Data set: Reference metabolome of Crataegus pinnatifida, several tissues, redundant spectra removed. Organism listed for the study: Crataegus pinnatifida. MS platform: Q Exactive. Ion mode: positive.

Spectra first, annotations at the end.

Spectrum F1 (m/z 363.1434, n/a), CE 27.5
strong (>30%): 167.070 [C9H11O3+ loss of C10H12O4]
medium (5-30%): 123.044 [C7H7O2+]
weak (<5%): 78.047 106.042 124.052 152.047 191.070 313.106 345.133
Spectrum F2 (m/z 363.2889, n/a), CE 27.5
strong (>30%): 123.080 [C8H11O+] 179.143 [C12H19O+ loss of C11H20O2] 363.288 [C23H39O3+ (precursor)]
medium (5-30%): 57.070 [C4H9+] 67.055 [C5H7+] 69.070 [C5H9+] 81.070 [C6H9+] 95.086 [C7H11+] 109.065 [C7H9O+]
weak (<5%): 79.055 85.065 92.089 93.070 [C7H9+] 105.070 121.101 135.080 147.116 193.158 331.263
Spectrum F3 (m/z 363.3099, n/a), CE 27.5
strong (>30%): 67.055 [C5H7+] 69.071 [C5H9+] 81.070 [C6H9+] 93.070 [C7H9+] 95.086 [C7H11+] 107.086 [C8H11+] 109.101 [C8H13+]
medium (5-30%): 55.055 [C4H7+] 79.055 [C6H7+] 83.086 [C6H11+] 91.054 [C7H7+] 97.102 [C7H13+] 119.086 [C9H11+] 121.101 [C9H13+] 123.117 [C9H15+] 135.117 [C10H15+] 137.132 [C10H17+] 149.132 [C11H17+] 167.070 291.269 [C20H35O+ loss of H8O4] 309.278 [C20H37O2+ loss of 3 H2O] 327.254
Spectrum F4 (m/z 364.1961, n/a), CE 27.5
strong (>30%): 85.029 [C4H5O2+]
medium (5-30%): 57.034 [C3H5O+] 61.029 [C2H5O2+] 69.034 [C4H5O+] 79.055 [C6H7+] 81.034 [C5H5O+] 81.070 [C6H9+] 87.045 [C4H7O2+] 91.039 [C3H7O3+] 93.070 [C7H9+] 95.086 [C7H11+] 97.029 [C5H5O2+] 109.029 [C6H5O2+] 115.039 [C5H7O3+] 121.101 [C9H13+] 127.039 [C6H7O3+] 139.111 [C9H15O+] 145.049 [C6H9O4+]
weak (<5%): 67.055 [C5H7+] 71.050 [C4H7O+] 73.029 [C3H5O2+] 99.044 [C5H7O2+]
Spectrum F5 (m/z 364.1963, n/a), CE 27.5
strong (>30%): 81.070 [C6H9+] 93.070 [C7H9+] 121.101 [C9H13+] 131.085 [C10H11+] 149.096 [C10H13O+] 185.117 [C10H17O3+ loss of C6H13NO5]
medium (5-30%): 55.019 [C3H3O+] 55.055 [C4H7+] 67.055 [C5H7+] 69.034 [C4H5O+] 69.071 [C5H9+] 71.050 [C4H7O+] 79.055 [C6H7+] 85.029 [C4H5O2+] 91.055 [C7H7+] 95.086 [C7H11+] 97.029 99.045 105.070 [C8H9+] 107.049 [C7H7O+] 107.086 [C8H11+] 167.106 [C10H15O2+ loss of C6H15NO6]
Spectrum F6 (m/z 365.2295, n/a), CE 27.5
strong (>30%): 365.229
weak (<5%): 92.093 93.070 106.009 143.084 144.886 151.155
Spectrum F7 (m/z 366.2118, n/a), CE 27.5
strong (>30%): 71.050 [C4H7O+] 85.065 [C5H9O+] 109.101 [C8H13+] 133.101 [C10H13+] 151.112 [C10H15O+] 169.122 [C10H17O2+ loss of C6H15NO6] 187.133 [C10H19O3+ loss of C6H13NO5]
medium (5-30%): 67.055 [C5H7+] 69.034 [C4H5O+] 69.070 [C5H9+] 79.055 [C6H7+] 81.070 [C6H9+] 85.029 [C4H5O2+] 91.055 [C7H7+] 93.070 [C7H9+] 97.065 [C6H9O+] 105.070 [C8H9+] 107.086 [C8H11+] 123.117 [C9H15+]
weak (<5%): 55.055 [C4H7+] 95.086 [C7H11+] 109.065 [C7H9O+]
Spectrum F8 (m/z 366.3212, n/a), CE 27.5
strong (>30%): 57.071 [C4H9+] 71.086 [C5H11+] 89.060 349.294 [C19H41O5+ loss of NH3]
medium (5-30%): 85.102 [C6H13+] 133.086 177.112 195.122 [C8H19O5+ loss of C11H25N]
weak (<5%): 73.065 107.071 [C4H11O3+] 151.096
Spectrum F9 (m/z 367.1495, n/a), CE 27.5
strong (>30%): 85.029 [C4H5O2+] 105.070 [C8H9+] 122.096 [C8H12N+] 206.117 [C12H16NO2+ loss of C5H7NO5]
medium (5-30%): 67.055 [C5H7+] 70.029 [C3H4NO+] 81.070 [C6H9+] 88.040 [C3H6NO2+] 95.086 [C7H11+] 109.101 [C8H13+] 182.044 [C8H8NO4+ loss of C9H15NO3] 200.055 [C8H10NO5+ loss of C9H13NO2] 234.111 349.138 367.150 [C17H23N2O7+ (precursor)]
weak (<5%): 57.034 71.050 137.095 [C9H13O+] 154.050 188.107 228.050 246.060
Spectrum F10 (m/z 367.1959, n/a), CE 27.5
strong (>30%): 67.055 [C5H7+] 81.070 [C6H9+] 123.117 [C9H15+]
medium (5-30%): 55.055 [C4H7+] 95.086 [C7H11+] 141.127 [C9H17O+] 159.138 [C9H19O2+] 205.143 [C10H21O4+ loss of C6H10O5]
weak (<5%): 57.071 59.050 69.071 79.055 83.086 85.029 85.065 97.102 187.133
Spectrum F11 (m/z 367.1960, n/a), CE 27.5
strong (>30%): 67.055 [C5H7+] 81.070 [C6H9+] 123.117 [C9H15+]
medium (5-30%): 55.055 [C4H7+] 95.086 [C7H11+] 141.127 [C9H17O+] 159.138 [C9H19O2+] 205.143 [C10H21O4+ loss of C6H10O5]
weak (<5%): 57.071 71.050 79.055 83.086 85.029 85.065 97.102 [C7H13+] 187.133
Spectrum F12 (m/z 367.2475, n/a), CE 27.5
strong (>30%): 81.070 [C6H9+] 93.070 [C7H9+] 95.086 [C7H11+] 105.070 [C8H9+] 109.101 [C8H13+] 119.086 [C9H11+] 131.085 [C10H11+] 143.085 [C11H11+] 145.101 [C11H13+] 159.117 [C12H15+] 171.117 [C13H15+ loss of C8H20O5] 173.132 [C13H17+ loss of C8H18O5] 197.132 [C15H17+ loss of C6H18O5] 253.195 [C19H25+ loss of C2H10O5] 295.205 313.216 [C21H29O2+ loss of 3 H2O] 331.227 [C21H31O3+ loss of 2 H2O]
medium (5-30%): 67.055 [C5H7+] 107.086 [C8H11+] 157.101 [C12H13+] 199.148 [C15H19+ loss of C6H16O5] 271.205 [C19H27O+ loss of C2H8O4]
Spectrum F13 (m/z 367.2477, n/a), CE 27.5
strong (>30%): 55.055 [C4H7+] 67.055 [C5H7+] 79.055 [C6H7+] 81.070 [C6H9+] 91.054 [C7H7+] 93.070 [C7H9+] 95.086 [C7H11+] 105.070 [C8H9+] 107.086 [C8H11+] 119.086 [C9H11+] 121.101 [C9H13+] 133.101 [C10H13+] 145.101 [C11H13+] 159.116 [C12H15+] 295.205 313.216 [C21H29O2+ loss of 3 H2O] 349.236 367.245 [C21H35O5+ (precursor)]
medium (5-30%): 57.034 109.101 [C8H13+] 171.117 [C13H15+ loss of C8H20O5] 331.224
Spectrum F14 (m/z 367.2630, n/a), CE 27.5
strong (>30%): 67.055 [C5H7+] 79.055 [C6H7+] 81.070 [C6H9+] 91.055 [C7H7+] 93.070 [C7H9+] 95.049 [C6H7O+] 95.086 [C7H11+] 105.070 [C8H9+] 107.086 [C8H11+] 109.101 [C8H13+] 119.086 [C9H11+] 121.101 [C9H13+] 131.085 [C10H11+] 133.101 [C10H13+] 143.085 [C11H11+] 145.101 [C11H13+] 157.101 [C12H13+]
medium (5-30%): 55.055 [C4H7+] 117.070 [C9H9+] 142.078 [C11H10+•] 159.116 [C12H15+] 161.097 [C11H13O+]
Spectrum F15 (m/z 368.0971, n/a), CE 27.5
strong (>30%): 178.049 [C9H8NO3+ loss of C7H10O6] 206.044 [C10H8NO4+ loss of C6H10O5]
medium (5-30%): 85.029 [C4H5O2+] 111.044 [C6H7O2+] 132.044 [C8H6NO+] 171.065 [C8H11O4+ loss of C8H7NO5]
weak (<5%): 69.034 [C4H5O+] 83.050 97.029 189.075
Spectrum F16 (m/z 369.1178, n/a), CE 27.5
strong (>30%): 117.034 [C8H5O+] 145.028 [C9H5O2+] 177.054 [C10H9O3+ loss of C7H12O6]
medium (5-30%): 89.039 [C7H5+] 149.060 [C9H9O2+]
weak (<5%): 134.036 135.044 [C8H7O2+]
Spectrum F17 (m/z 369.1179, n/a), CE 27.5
strong (>30%): 91.055 [C7H7+]
medium (5-30%): 57.034 [C3H5O+] 71.013 [C3H3O2+] 73.029 [C3H5O2+] 85.029 [C4H5O2+] 113.023 [C5H5O3+] 141.018 [C6H5O4+] 193.086 [C11H13O3+ loss of C6H8O6]
weak (<5%): 69.034 95.013 [C5H3O2+] 97.029 [C5H5O2+] 99.008 101.024 131.034 137.060 235.095 369.117 [C17H21O9+ (precursor)]
Spectrum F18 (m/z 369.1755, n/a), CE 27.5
strong (>30%): 57.034 [C3H5O+] 69.034 [C4H5O+] 85.029 [C4H5O2+] 87.044 [C4H7O2+] 97.029 [C5H5O2+] 115.039 [C5H7O3+] 133.049 [C5H9O4+]
medium (5-30%): 61.029 [C2H5O2+] 81.034 [C5H5O+] 98.097 109.029 [C6H5O2+] 127.039 [C6H7O3+] 145.049 [C6H9O4+]
weak (<5%): 55.055 59.050 [C3H7O+] 67.055 [C5H7+] 71.050 75.044 99.044 111.044 163.060 208.060
Spectrum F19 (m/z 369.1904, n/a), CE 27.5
strong (>30%): 133.065 [C9H9O+] 191.143 [C13H19O+ loss of C6H10O6]
medium (5-30%): 69.034 [C4H5O+] 79.055 [C6H7+] 83.050 [C5H7O+] 85.029 [C4H5O2+] 91.055 [C7H7+] 105.070 [C8H9+] 107.086 [C8H11+] 119.086 [C9H11+] 121.065 [C8H9O+] 121.101 [C9H13+] 131.086 [C10H11+] 135.080 [C9H11O+] 161.096 [C11H13O+] 163.111 [C11H15O+] 173.132 [C13H17+ loss of C6H12O7] 189.127 [C13H17O+ loss of C6H12O6] 207.138 [C13H19O2+ loss of C6H10O5]
weak (<5%): 55.055 [C4H7+] 123.080 [C8H11O+] 133.101 [C10H13+]
Spectrum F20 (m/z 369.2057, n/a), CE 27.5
strong (>30%): 333.184 [C23H25O2+ loss of 2 H2O] 351.195 [C23H27O3+ loss of H2O] 369.205 [C23H29O4+ (precursor)]
medium (5-30%): 79.055 [C6H7+] 91.055 [C7H7+] 93.070 [C7H9+] 95.086 [C7H11+] 105.070 [C8H9+] 107.086 [C8H11+] 129.070 [C10H9+] 143.085 [C11H11+] 145.101 [C11H13+] 155.086 [C12H11+] 157.101 [C12H13+] 169.101 [C13H13+] 179.086 [C14H11+ loss of C9H18O4] 181.101 [C14H13+ loss of C9H16O4] 183.117 [C14H15+ loss of C9H14O4] 196.170 225.091 [C15H13O2+ loss of C8H16O2] 261.163 [C20H21+ loss of C3H8O4] 305.189
Spectrum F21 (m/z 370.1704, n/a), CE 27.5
strong (>30%): 57.071 [C4H9+] 85.065 [C5H9O+] 159.101 [C8H15O3+] 177.112 [C8H17O4+ loss of C6H11NO6]
medium (5-30%): 57.034 [C3H5O+] 59.050 [C3H7O+] 69.034 [C4H5O+] 83.050 [C5H7O+] 85.029 [C4H5O2+] 87.045 [C4H7O2+] 95.013 [C5H3O2+] 95.049 [C6H7O+] 97.029 [C5H5O2+] 103.076 [C5H11O2+] 105.034 [C7H5O+] 107.050 [C7H7O+] 111.044 [C6H7O2+] 123.044 [C7H7O2+] 133.028 [C8H5O2+] 141.018 [C6H5O4+] 147.044 [C9H7O2+] 179.033 [C9H7O4+ loss of C5H21NO6]
Spectrum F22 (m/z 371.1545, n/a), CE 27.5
strong (>30%): 69.034 [C4H5O+] 85.029 [C4H5O2+] 97.029 [C5H5O2+]
medium (5-30%): 57.034 [C3H5O+] 59.050 [C3H7O+] 61.029 [C2H5O2+] 81.034 [C5H5O+] 87.044 [C4H7O2+] 91.039 [C3H7O3+] 109.029 [C6H5O2+] 115.039 [C5H7O3+] 127.039 [C6H7O3+] 133.049 [C5H9O4+] 145.049 [C6H9O4+] 150.055 163.060 [C6H11O5+] 239.112 [C9H19O7+ loss of C5H8O4]
weak (<5%): 73.029 99.044 209.092
Spectrum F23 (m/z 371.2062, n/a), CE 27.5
strong (>30%): 69.034 [C4H5O+] 81.070 [C6H9+] 83.050 [C5H7O+] 85.029 [C4H5O2+] 93.070 [C7H9+] 107.086 [C8H11+] 109.029 109.065 [C7H9O+] 121.101 [C9H13+] 133.101 [C10H13+] 191.142 209.153
medium (5-30%): 69.071 [C5H9+] 81.034 [C5H5O+] 83.086 [C6H11+] 95.049 [C6H7O+] 97.029 [C5H5O2+] 105.070 [C8H9+] 109.101 [C8H13+] 119.086 [C9H11+] 127.039 149.132 [C11H17+]
Spectrum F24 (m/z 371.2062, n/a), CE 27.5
strong (>30%): 69.034 [C4H5O+] 81.070 [C6H9+] 83.050 [C5H7O+] 85.029 [C4H5O2+] 93.070 [C7H9+] 107.086 [C8H11+] 109.029 109.065 [C7H9O+] 121.101 [C9H13+] 133.101 [C10H13+] 191.142 209.153
medium (5-30%): 69.071 [C5H9+] 81.034 [C5H5O+] 83.086 [C6H11+] 95.049 [C6H7O+] 97.029 [C5H5O2+] 105.070 [C8H9+] 109.101 [C8H13+] 119.086 [C9H11+] 127.039 149.132 [C11H17+]
Spectrum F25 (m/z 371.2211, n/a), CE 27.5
strong (>30%): 81.070 [C6H9+] 105.070 [C8H9+] 119.086 [C9H11+] 131.085 [C10H11+] 145.101 [C11H13+] 159.117 [C12H15+] 171.116 [C13H15+] 227.179 353.210 [C23H29O3+ loss of H2O] 371.220 [C23H31O4+ (precursor)]
medium (5-30%): 79.055 [C6H7+] 91.055 [C7H7+] 93.070 [C7H9+] 95.086 [C7H11+] 107.086 [C8H11+] 129.070 [C10H9+] 133.101 [C10H13+] 143.085 [C11H11+] 157.101 [C12H13+] 181.101 [C14H13+ loss of C9H18O4] 185.132 [C14H17+ loss of C9H14O4] 335.200 [C23H27O2+ loss of 2 H2O]

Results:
F1 (363.1434): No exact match. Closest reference: 3-(3,4-dimethoxyphenyl)-1-(2-hydroxy-4,6-dimethoxyphenyl)propan-1-one, COc1cc(O)c(C(=O)CCc2ccc(OC)c(OC)c2)c(OC)c1 ([M+H]+ 347.1489), shifted by +15.9949 (+O). Ion C19H23O7+, neutral C19H22O7. Most simply an extra oxygen (hydroxylated or oxidized form), position undetermined. The formula is firmer than the structure.
F2 (363.2889): Ion formula C23H39O3+; adduct and structure open. Likely class: Fatty Acyls. (p = 1.00)
F3 (363.3099): C20H43O5+; most likely C20H42O5 as [M+H]+. No structure assigned. (p = 0.94)
F4 (364.1961): C16H30NO8+; most likely C16H26O8 as [M+NH4]+. No structure assigned. (p = 0.97)
F5 (364.1963): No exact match. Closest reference: 12:4+3O fatty acyl hexoside, O=C(O)CC1CCC(=O)C1CC=CCCOC1OC(CO)C(O)C(O)C1O ([M+NH4]+ 406.2072), shifted by -42.0106 (-C2H2O). Likely C16H26O8, observed as [M+NH4]+. The link is tentative.
F6 (365.2295): No confident match or formula.
F7 (366.2118): C16H32NO8+; most likely C16H28O8 as [M+NH4]+. No structure assigned.
F8 (366.3212): C19H44NO5+; most likely C19H40O5 as [M+NH4]+. No structure assigned. Likely class: Organooxygen compounds. (p = 0.99).
Candidates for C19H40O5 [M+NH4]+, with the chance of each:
2-[2-[2-(2-undecoxyethoxy)ethoxy]ethoxy]ethanol, CCCCCCCCCCCOCCOCCOCCOCCO (0.50)
2-[2-[2-[2-(9-methyldecoxy)ethoxy]ethoxy]ethoxy]ethanol, CC(C)CCCCCCCCOCCOCCOCCOCCO (0.04)
none of these (0.46)
F9 (367.1495): C17H23N2O7+; most likely C17H22N2O7 as [M+H]+. No structure assigned. Likely class: Carboxylic acids and derivatives. (p = 0.97)
F10 (367.1959): C16H31O9+; most likely C16H30O9 as [M+H]+. No structure assigned.
F11 (367.1960): C16H31O9+; most likely C16H30O9 as [M+H]+. No structure assigned. (p = 0.98)
F12 (367.2475): C21H35O5+; most likely C21H34O5 as [M+H]+. No structure assigned. Likely class: Steroids and steroid derivatives. (p = 0.96).
Candidates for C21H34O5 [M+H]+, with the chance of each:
Cortolone, CC12CCC(O)CC1CCC1C2C(=O)CC2(C)C1CCC2(O)C(O)CO (0.08)
CC(=O)C1(O)C(O)CC2C3CC(O)C4CC(O)CCC4(C)C3CCC21C (in silico) (0.05)
none of these (0.87)
F13 (367.2477): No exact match. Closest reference: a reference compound, CC1CCC2(CO)C(C(=O)O)=CCCC2C1(C)CCC(CO)CCO ([M+H-H2O]+ 337.2373), shifted by +30.0106 (+CH2O). That gives C21H35O5+. Treat the relationship as a lead only.
F14 (367.2630): Ion formula C25H35O2+; adduct and structure open. Likely class: Prenol lipids.
Candidates, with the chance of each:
CC(C=O)=CC=CC=C(C)C=CC=C(C)C=CC1C(C)=CC(O)CC1(C)C as [M+H]+ (0.19)
CC(C=O)=CC=CC=C(C)C=CC=C(C)C=CC1(O)C(C)(C)CCCC1(C)O as [M+H-H2O]+ (0.08)
none of these (0.73)
F15 (368.0971): C16H18NO9+; most likely C16H17NO9 as [M+H]+. No structure assigned. (p = 0.98).
Candidates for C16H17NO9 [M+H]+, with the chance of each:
Xanthurenate-8-O-glucoside, O=C(O)c1cc(O)c2cccc(OC3OC(CO)C(O)C(O)C3O)c2n1 (0.19)
O=C(O)c1cc(OC2OC(CO)C(O)C(O)C2O)c2cccc(O)c2n1 (0.03)
none of these (0.78)
F16 (369.1178): [M+H]+, C17H20O9, COc1cc(C=CC(=O)OC2CC(O)(C(=O)O)CC(O)C2O)ccc1O, 3-O-Feruloylquinic acid [level 2] The spectrum does not separate it from 4-Feruloylquinic acid (COc1cc(C=CC(=O)OC2C(O)CC(O)(C(=O)O)CC2O)ccc1O). Belongs to Organic oxygen compounds / Organooxygen compounds.
F17 (369.1179): Ion formula C17H21O9+; adduct and structure open. Likely class: Organooxygen compounds.
F18 (369.1755): C15H29O10+; most likely C15H28O10 as [M+H]+. No structure assigned.
F19 (369.1904): Ion formula C19H29O7+; adduct and structure open.
F20 (369.2057): Ion formula C23H29O4+; adduct and structure open. Likely class: Steroids and steroid derivatives. (p = 1.00)
F21 (370.1704): C14H28NO10+; most likely C14H24O10 as [M+NH4]+. No structure assigned. (p = 0.96)
F22 (371.1545): C14H27O11+; most likely C14H26O11 as [M+H]+. No structure assigned.
F23 (371.2062): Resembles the [M+H]+ spectrum of Megastigm-5-en-4-one 9-glucoside (CC1=C(CCC(C)OC2OC(CO)C(O)C(O)C2O)C(C)(C)CCC1=O, m/z 373.2221); the precursor differs by -H2. That gives C19H30O7 ([M+H]+). The link is tentative.
F24 (371.2062): Level 3: related to the [M+H]+ ion of Megastigm-5-en-4-one 9-glucoside, CC1=C(CCC(C)OC2OC(CO)C(O)C(O)C2O)C(C)(C)CCC1=O, with -H2 (-2.0157 Da). So [M+H]+ of C19H30O7. The scaffold is a hypothesis.
F25 (371.2211): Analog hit: Gitoxigenin | CC12CCC(O)CC1CCC1C2CCC2(C)C(C3=CC(=O)OC3)C(O)CC12O | [M+H-H2O]+ | delta -2.0157 | -H2. That gives C23H31O4+. Treat the relationship as a lead only.
